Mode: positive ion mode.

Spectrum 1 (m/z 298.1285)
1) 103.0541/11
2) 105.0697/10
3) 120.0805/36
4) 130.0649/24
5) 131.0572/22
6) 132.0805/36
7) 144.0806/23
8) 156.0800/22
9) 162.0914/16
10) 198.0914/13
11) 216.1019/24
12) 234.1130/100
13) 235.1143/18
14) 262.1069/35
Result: C14H20NO6+; most likely C14H19NO6 as [M+H]+. No structure assigned. Likely class: Carboxylic acids and derivatives. Retention time: 29 s.
Possible structures for C14H19NO6 [M+H]+ (probability): O=C(O)C(Cc1ccccc1)NCC1(O)OCC(O)C1O (28%) | O=CC(NC(Cc1ccccc1)C(=O)O)C(O)C(O)CO (in silico) (5%) | O=C(O)C(Cc1ccccc1)N=CC(O)C(O)C(O)CO (in silico) (3%) | none of these (64%)
Peak formulas, by exact mass: m/z 262.1069 C14H16NO4+ (2 H2O lost) | m/z 234.1130 C13H16NO3+ (CH2O2 + H2O lost) | m/z 216.1019 C13H14NO2+ (CH6O4 lost) | m/z 198.0914 C13H12NO+ | m/z 162.0914 C10H12NO+ | m/z 156.0800 C11H10N+ | m/z 144.0806 C10H10N+ | m/z 132.0805 C9H10N+ | m/z 130.0649 C9H8N+ | m/z 120.0805 C8H10N+ | m/z 105.0697 C8H9+ | m/z 103.0541 C8H7+

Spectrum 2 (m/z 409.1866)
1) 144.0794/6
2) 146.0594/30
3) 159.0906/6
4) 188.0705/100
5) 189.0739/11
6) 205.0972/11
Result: Ion formula C22H25N4O4+; adduct and structure open. Likely class: Indoles and derivatives. Retention time: 48 s.
Possible structures for C11H12N2O2 [2M+H]+ (probability): Tryptophan, NC(Cc1c[nH]c2ccccc12)C(=O)O (30%) | none of these (70%)
Peak formulas, by exact mass: m/z 205.0972 C11H13N2O2+ | m/z 188.0705 C11H10NO2+ | m/z 159.0906 C10H11N2+ | m/z 146.0594 C9H8NO+

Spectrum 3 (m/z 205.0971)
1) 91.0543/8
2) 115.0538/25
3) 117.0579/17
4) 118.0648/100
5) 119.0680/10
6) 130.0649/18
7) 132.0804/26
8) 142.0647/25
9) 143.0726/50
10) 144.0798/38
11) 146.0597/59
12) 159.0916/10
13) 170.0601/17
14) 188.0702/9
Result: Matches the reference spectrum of Tryptophan. Formula C11H12N2O2, ion [M+H]+, structure C(=O)(O)C(N)Cc1c[nH]c2ccccc12. Regioisomers cannot be ruled out by MS2. Compound class: Indoles and derivatives. Retention time: 49 s.
Peak formulas, by exact mass: m/z 188.0702 C11H10NO2+ (NH3 lost) | m/z 170.0601 C11H8NO+ (H2O + NH3 lost) | m/z 159.0916 C10H11N2+ tryptophan immonium | m/z 146.0597 C9H8NO+ (C2H5NO lost) | m/z 144.0798 C10H10N+ (CH3NO2 lost) | m/z 143.0726 C10H9N+• | m/z 142.0647 C10H8N+ (CH5NO2 lost) | m/z 132.0804 C9H10N+ (*Cc1c[nH]c2ccccc12) | m/z 130.0649 C9H8N+ indolylmethyl (quinolinium) | m/z 118.0648 C8H8N+ (*c1c[nH]c2ccccc12) | m/z 117.0579 C8H7N+• | m/z 115.0538 C9H7+ (C2H6N2O2 lost) | m/z 91.0543 C7H7+

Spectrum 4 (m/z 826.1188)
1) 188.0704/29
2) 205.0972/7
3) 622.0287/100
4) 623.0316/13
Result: Not annotated. Retention time: 49 s.

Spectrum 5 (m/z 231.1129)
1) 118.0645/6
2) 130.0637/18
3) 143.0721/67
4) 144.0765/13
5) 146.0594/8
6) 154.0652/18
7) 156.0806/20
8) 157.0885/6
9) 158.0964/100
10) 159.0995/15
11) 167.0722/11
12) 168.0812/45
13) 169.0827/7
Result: Putatively Tetrahydroharman-3-carboxylic acid (C13H14N2O2, [M+H]+): CC1NC(C(=O)O)Cc2c1[nH]c1ccccc21. Class: Alkaloids and derivatives > Harmala alkaloids. Retention time: 102 s.
Peak formulas, by exact mass: m/z 168.0812 C12H10N+ (CH5NO2 lost) | m/z 167.0722 C12H9N+• | m/z 158.0964 C11H12N+ (C2H3NO2 lost) | m/z 156.0806 C11H10N+ (C2H5NO2 lost) | m/z 154.0652 C11H8N+ (C2H7NO2 lost) | m/z 146.0594 C9H8NO+ (C4H7NO lost) | m/z 143.0721 C10H9N+• | m/z 118.0645 C8H8N+

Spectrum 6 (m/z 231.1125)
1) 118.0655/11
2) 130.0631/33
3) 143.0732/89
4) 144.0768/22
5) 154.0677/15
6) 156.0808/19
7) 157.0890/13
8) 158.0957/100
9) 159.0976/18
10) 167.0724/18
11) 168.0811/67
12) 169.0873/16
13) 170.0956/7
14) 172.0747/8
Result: Tentative: Tetrahydroharman-3-carboxylic acid (C13H14N2O2, [M+H]+), CC1NC(C(=O)O)Cc2c1[nH]c1ccccc21, or a close isomer. Belongs to Harmala alkaloids. Retention time: 133 s.
Peak formulas, by exact mass: m/z 168.0811 C12H10N+ (CH5NO2 lost) | m/z 167.0724 C12H9N+• | m/z 158.0957 C11H12N+ (C2H3NO2 lost) | m/z 157.0890 C11H11N+• | m/z 156.0808 C11H10N+ (C2H5NO2 lost) | m/z 143.0732 C10H9N+• | m/z 118.0655 C8H8N+

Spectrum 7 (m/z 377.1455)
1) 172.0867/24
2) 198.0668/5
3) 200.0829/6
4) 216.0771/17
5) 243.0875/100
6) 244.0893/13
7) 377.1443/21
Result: [M+H]+ of C17H20N4O6. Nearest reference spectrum Riboflavin, Cc1cc2nc3c(O)nc(=O)nc-3n(CC(O)C(O)C(O)CO)c2cc1C; the fit is partial, so an isomer is as likely. Belongs to Organoheterocyclic compounds > Pteridines and derivatives. Retention time: 167 s.
Peak formulas, by exact mass: m/z 377.1443 C17H21N4O6+ (precursor) | m/z 243.0875 C12H11N4O2+ | m/z 216.0771 C11H10N3O2+ | m/z 172.0867 C10H10N3+

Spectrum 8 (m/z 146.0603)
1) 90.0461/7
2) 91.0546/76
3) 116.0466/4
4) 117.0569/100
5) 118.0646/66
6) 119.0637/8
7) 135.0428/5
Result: Ion formula C9H8NO+; adduct and structure open. Retention time: 187 s.
Peak formulas, by exact mass: m/z 118.0646 C8H8N+ (CO lost) | m/z 117.0569 C8H7N+• | m/z 91.0546 C7H7+ (C2HNO lost)

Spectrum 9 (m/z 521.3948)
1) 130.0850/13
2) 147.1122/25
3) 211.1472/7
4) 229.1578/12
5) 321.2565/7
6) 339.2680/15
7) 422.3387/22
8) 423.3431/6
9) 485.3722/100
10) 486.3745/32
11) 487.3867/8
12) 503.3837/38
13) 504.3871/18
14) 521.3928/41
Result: [M+H]+ of C30H52N2O5: Lys-DCA, CC(CCC(=O)NC(CCCCN)C(=O)O)C1CCC2C3CCC4CC(O)CCC4(C)C3CC(O)C12C, or an isomer much like it. Likely class: Steroids and steroid derivatives. Retention time: 292 s.
Possible structures for C30H52N2O5 [M+H]+ (probability): Lys-DCA, CC(CCC(=O)NC(CCCCN)C(=O)O)C1CCC2C3CCC4CC(O)CCC4(C)C3CC(O)C12C (14%) | CC(CCC(=O)NCCCCC(N)C(=O)O)C1CCC2C3CCC4CC(O)CCC4(C)C3CC(O)C12C (3%) | none of these (83%)
Peak formulas, by exact mass: m/z 521.3928 C30H53N2O5+ (precursor) | m/z 503.3837 C30H51N2O4+ (H2O lost) | m/z 485.3722 C30H49N2O3+ (2 H2O lost) | m/z 422.3387 C26H46O4+• | m/z 229.1578 C16H21O+ | m/z 211.1472 C16H19+ | m/z 147.1122 C6H15N2O2+

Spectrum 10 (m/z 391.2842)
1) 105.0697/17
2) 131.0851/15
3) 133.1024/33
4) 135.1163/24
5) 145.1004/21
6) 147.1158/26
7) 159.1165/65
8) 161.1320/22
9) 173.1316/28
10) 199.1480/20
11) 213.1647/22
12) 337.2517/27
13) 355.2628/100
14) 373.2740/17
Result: C24H39O4+; most likely C24H38O4 as [M+H]+. No structure assigned. Likely class: Steroids and steroid derivatives. Retention time: 298 s.
Possible structures for C24H38O4 [M+H]+ (probability): CC(CCC(=O)O)C1CCC2C3CC(=O)C4CC(O)CCC4(C)C3CCC12C (9%) | 3beta,7beta-Dihydroxychol-5-en-24-oic Acid, CC(CCC(=O)O)C1CCC2C3C(O)C=C4CC(O)CCC4(C)C3CCC12C (5%) | none of these (86%)
Peak formulas, by exact mass: m/z 373.2740 C24H37O3+ (H2O lost) | m/z 355.2628 C24H35O2+ (2 H2O lost) | m/z 337.2517 C24H33O+ (3 H2O lost) | m/z 199.1480 C15H19+ | m/z 173.1316 C13H17+ | m/z 161.1320 C12H17+ | m/z 159.1165 C12H15+ | m/z 147.1158 C11H15+ | m/z 145.1004 C11H13+ | m/z 135.1163 C10H15+ | m/z 131.0851 C10H11+ | m/z 105.0697 C8H9+

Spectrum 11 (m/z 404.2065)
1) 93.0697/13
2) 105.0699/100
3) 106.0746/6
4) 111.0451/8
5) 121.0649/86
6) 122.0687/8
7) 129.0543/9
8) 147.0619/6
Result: C22H30NO6+; most likely C22H26O6 as [M+NH4]+. No structure assigned. Retention time: 315 s.
Possible structures for C22H26O6 [M+NH4]+ (probability): Cc1ccc(C2OC3COC(c4ccc(C)cc4)OC3C(C(O)CO)O2)cc1 (47%) | Cc1ccc(C2OCC(C(O)C(O)C3COC(c4ccc(C)cc4)O3)O2)cc1 (9%) | Cc1ccccc1C1OC2COC(c3ccccc3C)OC2C(C(O)CO)O1 (4%) | Cc1ccc(C2OCC(C3OC(c4ccc(C)cc4)OC3C(O)CO)O2)cc1 (3%) | none of these (37%)
Peak formulas, by exact mass: m/z 129.0543 C6H9O3+ | m/z 121.0649 C8H9O+ | m/z 105.0699 C8H9+ | m/z 93.0697 C7H9+

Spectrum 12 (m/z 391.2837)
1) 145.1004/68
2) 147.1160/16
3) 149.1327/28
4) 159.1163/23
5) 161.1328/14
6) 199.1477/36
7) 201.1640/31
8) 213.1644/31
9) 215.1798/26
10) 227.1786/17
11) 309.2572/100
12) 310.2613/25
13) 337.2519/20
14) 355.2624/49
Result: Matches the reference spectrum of 12-Ketolithocholic acid. Formula C24H38O4, ion [M+H]+, structure CC(CCC(=O)O)C1CCC2C3CCC4CC(O)CCC4(C)C3CC(=O)C12C. Isomers are not excluded. Belongs to Steroids and steroid derivatives. Retention time: 339 s.
Peak formulas, by exact mass: m/z 355.2624 C24H35O2+ (2 H2O lost) | m/z 337.2519 C24H33O+ (3 H2O lost) | m/z 309.2572 C23H33+ (CH6O4 lost) | m/z 227.1786 C17H23+ | m/z 215.1798 C16H23+ | m/z 213.1644 C16H21+ | m/z 201.1640 C15H21+ | m/z 199.1477 C15H19+ | m/z 161.1328 C12H17+ | m/z 159.1163 C12H15+ | m/z 149.1327 C11H17+ | m/z 147.1160 C11H15+ | m/z 145.1004 C11H13+

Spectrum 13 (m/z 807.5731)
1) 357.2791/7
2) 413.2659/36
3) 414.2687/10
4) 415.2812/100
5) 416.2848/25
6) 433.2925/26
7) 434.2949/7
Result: Ion formula C48H80NaO8+; adduct and structure open. Likely class: Steroids and steroid derivatives. Retention time: 358 s.
Peak formulas, by exact mass: m/z 415.2812 C24H40NaO4+ | m/z 357.2791 C24H37O2+

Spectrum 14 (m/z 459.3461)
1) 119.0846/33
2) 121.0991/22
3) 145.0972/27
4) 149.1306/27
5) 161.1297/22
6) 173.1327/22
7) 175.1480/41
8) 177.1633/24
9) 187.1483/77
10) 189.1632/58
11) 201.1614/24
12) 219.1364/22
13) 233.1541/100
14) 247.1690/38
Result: C29H47O4+; most likely C29H46O4 as [M+H]+. No structure assigned. Likely class: Prenol lipids. Retention time: 367 s.
Peak formulas, by exact mass: m/z 247.1690 C16H23O2+ | m/z 233.1541 C15H21O2+ | m/z 189.1632 C14H21+ | m/z 187.1483 C14H19+ | m/z 177.1633 C13H21+ | m/z 175.1480 C13H19+ | m/z 173.1327 C13H17+ | m/z 119.0846 C9H11+

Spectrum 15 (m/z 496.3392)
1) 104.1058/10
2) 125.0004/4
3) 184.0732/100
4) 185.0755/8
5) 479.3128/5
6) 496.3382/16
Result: Fragments are those of a lysophosphatidylcholine. Mass fits LPC 16:0, C24H50NO7P, as [M+H]+. Retention time: 393 s.
Peak formulas, by exact mass: m/z 496.3382 C24H51NO7P+ (precursor) | m/z 479.3128 C24H48O7P+ (NH3 lost) | m/z 184.0732 C5H15NO4P+ | m/z 125.0004 C2H6O4P+

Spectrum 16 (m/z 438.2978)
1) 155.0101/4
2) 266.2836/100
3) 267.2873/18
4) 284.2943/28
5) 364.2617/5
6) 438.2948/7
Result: LPE O-16:1, C21H44NO6P, [M+H]+ (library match). Double-bond position and branching are not determined. Belongs to ether lysophosphatidylethanolamine. Retention time: 397 s.
Peak formulas, by exact mass: m/z 438.2948 C21H45NO6P+ (precursor) | m/z 364.2617 C18H39NO4P+ (C3H6O2 lost) | m/z 284.2943 C18H38NO+ | m/z 266.2836 C18H36N+ | m/z 155.0101 C3H8O5P+

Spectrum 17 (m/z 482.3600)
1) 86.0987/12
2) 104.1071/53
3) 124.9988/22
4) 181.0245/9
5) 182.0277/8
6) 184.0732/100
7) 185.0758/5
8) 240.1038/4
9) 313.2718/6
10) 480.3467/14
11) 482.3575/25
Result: Tentative: LPC O-16:0 (C24H52NO6P, [M+H]+). Compound class: ether lysophosphatidylcholine. Retention time: 406 s.
Peak formulas, by exact mass: m/z 482.3575 C24H53NO6P+ (precursor) | m/z 184.0732 C5H15NO4P+ | m/z 124.9988 C2H6O4P+ | m/z 104.1071 C5H14NO+

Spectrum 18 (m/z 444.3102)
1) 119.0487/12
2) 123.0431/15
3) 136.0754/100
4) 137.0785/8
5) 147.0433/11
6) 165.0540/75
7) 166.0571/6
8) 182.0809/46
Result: FA 18:2 amide of tyrosine, C27H41NO4, [M+H]+ (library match). (N-acyl amide). Retention time: 433 s.
Peak formulas, by exact mass: m/z 182.0809 C9H12NO3+ | m/z 165.0540 C9H9O3+ | m/z 147.0433 C9H7O2+ | m/z 136.0754 C8H10NO+ | m/z 123.0431 C7H7O2+ | m/z 119.0487 C8H7O+

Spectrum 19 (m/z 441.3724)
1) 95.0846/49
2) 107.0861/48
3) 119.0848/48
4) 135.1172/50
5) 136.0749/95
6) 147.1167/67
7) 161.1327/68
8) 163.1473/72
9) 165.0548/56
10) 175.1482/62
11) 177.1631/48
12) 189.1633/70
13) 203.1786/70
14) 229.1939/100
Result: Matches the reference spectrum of Soyaspongenol C. Formula C30H48O2, ion [M+H]+, structure CC1(C)C=CC2(C)CCC3(C)C(=CCC4C5(C)CCC(O)C(C)(CO)C5CCC43C)C2C1. (Lipids and lipid-like molecules > Prenol lipids). Retention time: 440 s.
Peak formulas, by exact mass: m/z 229.1939 C17H25+ | m/z 203.1786 C15H23+ | m/z 189.1633 C14H21+ | m/z 177.1631 C13H21+ | m/z 175.1482 C13H19+ | m/z 163.1473 C12H19+ | m/z 161.1327 C12H17+ | m/z 147.1167 C11H15+ | m/z 135.1172 C10H15+ | m/z 119.0848 C9H11+ | m/z 107.0861 C8H11+ | m/z 95.0846 C7H11+

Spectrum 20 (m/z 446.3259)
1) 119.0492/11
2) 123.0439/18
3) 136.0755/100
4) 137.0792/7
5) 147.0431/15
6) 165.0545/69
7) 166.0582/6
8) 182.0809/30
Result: Ion formula C27H44NO4+; adduct and structure open. Likely class: Carboxylic acids and derivatives. Retention time: 456 s.
Peak formulas, by exact mass: m/z 182.0809 C9H12NO3+ | m/z 165.0545 C9H9O3+ | m/z 147.0431 C9H7O2+ | m/z 136.0755 C8H10NO+ | m/z 123.0439 C7H7O2+ | m/z 119.0492 C8H7O+

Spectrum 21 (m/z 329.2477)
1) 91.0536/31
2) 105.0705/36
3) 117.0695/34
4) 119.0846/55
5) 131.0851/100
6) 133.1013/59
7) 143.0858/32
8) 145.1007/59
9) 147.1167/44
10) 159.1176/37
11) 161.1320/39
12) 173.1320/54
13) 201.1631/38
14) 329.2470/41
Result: Ion formula C22H33O2+; adduct and structure open. Likely class: Fatty Acyls. Retention time: 467 s.
Peak formulas, by exact mass: m/z 329.2470 C22H33O2+ (precursor) | m/z 201.1631 C15H21+ | m/z 173.1320 C13H17+ | m/z 161.1320 C12H17+ | m/z 147.1167 C11H15+ | m/z 145.1007 C11H13+ | m/z 143.0858 C11H11+ | m/z 133.1013 C10H13+ | m/z 131.0851 C10H11+ | m/z 119.0846 C9H11+ | m/z 117.0695 C9H9+ | m/z 105.0705 C8H9+ | m/z 91.0536 C7H7+

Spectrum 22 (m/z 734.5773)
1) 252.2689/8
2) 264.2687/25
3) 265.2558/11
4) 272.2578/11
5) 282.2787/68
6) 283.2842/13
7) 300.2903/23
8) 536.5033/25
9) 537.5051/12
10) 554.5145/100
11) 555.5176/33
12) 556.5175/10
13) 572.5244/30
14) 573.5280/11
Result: C40H80NO10+; most likely C40H79NO10 as [M+H]+. No structure assigned. Likely class: Sphingolipids. Retention time: 550 s.
Peak formulas, by exact mass: m/z 572.5244 C34H70NO5+ | m/z 554.5145 C34H68NO4+ | m/z 536.5033 C34H66NO3+ | m/z 300.2903 C18H38NO2+ | m/z 282.2787 C18H36NO+ | m/z 272.2578 C16H34NO2+ | m/z 264.2687 C18H34N+ | m/z 252.2689 C17H34N+

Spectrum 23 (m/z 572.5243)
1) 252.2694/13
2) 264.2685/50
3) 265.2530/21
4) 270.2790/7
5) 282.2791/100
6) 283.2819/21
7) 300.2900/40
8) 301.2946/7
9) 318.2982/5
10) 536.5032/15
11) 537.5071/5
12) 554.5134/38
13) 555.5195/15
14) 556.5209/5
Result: C34H70NO5+; most likely C34H69NO5 as [M+H]+. No structure assigned. Retention time: 589 s.
Peak formulas, by exact mass: m/z 554.5134 C34H68NO4+ (H2O lost) | m/z 536.5032 C34H66NO3+ (2 H2O lost) | m/z 318.2982 C18H40NO3+ | m/z 300.2900 C18H38NO2+ | m/z 282.2791 C18H36NO+ | m/z 270.2790 C17H36NO+ | m/z 265.2530 C18H33O+ | m/z 264.2685 C18H34N+ | m/z 252.2694 C17H34N+

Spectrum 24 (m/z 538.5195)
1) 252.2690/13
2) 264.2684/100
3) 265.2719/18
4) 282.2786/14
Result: ceramide; Cer 18:1;O2/16:0; C34H67NO3; [M+H]+. Retention time: 628 s.
Peak formulas, by exact mass: m/z 282.2786 C18H36NO+ | m/z 264.2684 C18H34N+ | m/z 252.2690 C17H34N+

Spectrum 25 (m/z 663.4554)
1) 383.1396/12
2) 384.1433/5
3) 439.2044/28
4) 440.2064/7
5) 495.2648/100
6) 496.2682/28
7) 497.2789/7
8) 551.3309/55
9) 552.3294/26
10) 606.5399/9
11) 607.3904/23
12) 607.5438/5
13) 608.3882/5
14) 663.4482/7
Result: Tris(2,4-di-tert-butylphenyl)phosphate, C42H63O4P, [M+H]+, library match (level 2). SMILES CC(C)(C)c1ccc(OP(=O)(Oc2ccc(C(C)(C)C)cc2C(C)(C)C)Oc2ccc(C(C)(C)C)cc2C(C)(C)C)c(C(C)(C)C)c1 No standard was run, so an isomer is possible. Belongs to Organic acids and derivatives / Organic phosphoric acids and derivatives. Retention time: 645 s.
Peak formulas, by exact mass: m/z 663.4482 C42H64O4P+ (precursor) | m/z 607.3904 C38H56O4P+ (C4H8 lost) | m/z 497.2789 C30H42O4P+ | m/z 495.2648 C30H40O4P+ | m/z 439.2044 C26H32O4P+ | m/z 383.1396 C22H24O4P+

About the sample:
Organism or sample type: Mus musculus
Acquired on: impact
Run details: health: healthy; method: C18 RP-UHPLC, Bruker Maxis Impact, positive ESI; extract: methanol-water (1:1); material: caecum tissue
Study: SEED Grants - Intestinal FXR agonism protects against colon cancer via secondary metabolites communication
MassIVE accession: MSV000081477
